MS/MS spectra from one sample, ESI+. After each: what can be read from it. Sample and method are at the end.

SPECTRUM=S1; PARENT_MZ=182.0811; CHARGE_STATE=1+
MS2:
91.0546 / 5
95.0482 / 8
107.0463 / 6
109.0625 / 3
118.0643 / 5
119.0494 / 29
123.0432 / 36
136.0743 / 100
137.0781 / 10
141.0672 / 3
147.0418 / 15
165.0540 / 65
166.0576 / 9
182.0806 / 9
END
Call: The ion is C9H12NO3+. Likely class: Carboxylic acids and derivatives. Elutes at 0.4 min.
Peaks:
- 91.0546 = C7H7+ (loss of C2H5NO3)
- 95.0482 = C6H7O+ (loss of C3H5NO2)
- 118.0643 = C8H8N+ (loss of CH2O2 + H2O)
- 119.0494 = C8H7O+ (loss of CH5NO2)
- 123.0432 = C7H7O2+ (loss of C2H5NO)
- 136.0743 = C8H10NO+ (loss of CH2O2)
- 147.0418 = C9H7O2+ (loss of H2O + NH3)
- 165.0540 = C9H9O3+ (loss of NH3)
- 182.0806 = C9H12NO3+ precursor

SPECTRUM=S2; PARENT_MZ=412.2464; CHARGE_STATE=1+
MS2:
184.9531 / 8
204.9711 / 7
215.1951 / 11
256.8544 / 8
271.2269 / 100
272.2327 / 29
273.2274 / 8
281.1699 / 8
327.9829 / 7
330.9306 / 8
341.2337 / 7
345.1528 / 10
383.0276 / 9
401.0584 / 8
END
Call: [M+H]+ of LPE 13:0, C18H38NO7P (rule-based lipid annotation). Branching and the place of the chain on the backbone are not determined. Elutes at 7.5 min.
Peaks:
- 271.2269 = C16H31O3+

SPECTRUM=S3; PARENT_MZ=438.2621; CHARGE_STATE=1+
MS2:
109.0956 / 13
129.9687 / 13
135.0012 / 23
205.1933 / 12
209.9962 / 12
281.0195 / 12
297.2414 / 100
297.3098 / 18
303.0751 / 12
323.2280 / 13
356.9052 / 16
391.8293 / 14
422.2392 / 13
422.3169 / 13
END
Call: Fragments are those of a lysophosphatidylethanolamine. Mass fits LPE 15:1, C20H40NO7P, as [M+H]+. The chain is known only by its carbons and double bonds. Elutes at 7.9 min.
Peaks:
- 129.9687 = C3HNO3P+
- 205.1933 = C15H25+
- 297.2414 = C18H33O3+

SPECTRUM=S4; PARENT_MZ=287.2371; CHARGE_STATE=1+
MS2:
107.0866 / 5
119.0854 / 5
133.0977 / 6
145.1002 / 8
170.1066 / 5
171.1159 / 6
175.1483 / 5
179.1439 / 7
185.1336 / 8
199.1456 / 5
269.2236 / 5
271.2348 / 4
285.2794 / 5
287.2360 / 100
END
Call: The ion is C20H31O+. Elutes at 12.4 min.
Peaks:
- 107.0866 = C8H11+
- 119.0854 = C9H11+
- 145.1002 = C11H13+
- 171.1159 = C13H15+
- 175.1483 = C13H19+
- 179.1439 = C12H19O+
- 185.1336 = C14H17+
- 199.1456 = C15H19+ (loss of C5H12O)
- 269.2236 = C20H29+ (loss of H2O)
- 287.2360 = C20H31O+ precursor

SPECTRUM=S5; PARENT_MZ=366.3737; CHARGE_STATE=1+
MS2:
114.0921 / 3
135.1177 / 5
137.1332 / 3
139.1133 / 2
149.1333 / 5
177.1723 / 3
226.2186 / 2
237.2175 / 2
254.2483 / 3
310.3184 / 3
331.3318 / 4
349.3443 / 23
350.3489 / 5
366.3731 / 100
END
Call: Tentative composition C24H48NO+. Elutes at 13.9 min.
Peaks:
- 114.0921 = C6H12NO+
- 135.1177 = C10H15+
- 137.1332 = C10H17+
- 139.1133 = C9H15O+
- 149.1333 = C11H17+
- 226.2186 = C14H28NO+
- 254.2483 = C16H32NO+
- 331.3318 = C24H43+ (loss of H2O + NH3)
- 349.3443 = C24H45O+ (loss of NH3)
- 366.3731 = C24H48NO+ precursor

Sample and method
Organism or sample type: Veillonella oral taxon 158
Mass spectrometer: maXis
Run details: material: biofilm extract
Project: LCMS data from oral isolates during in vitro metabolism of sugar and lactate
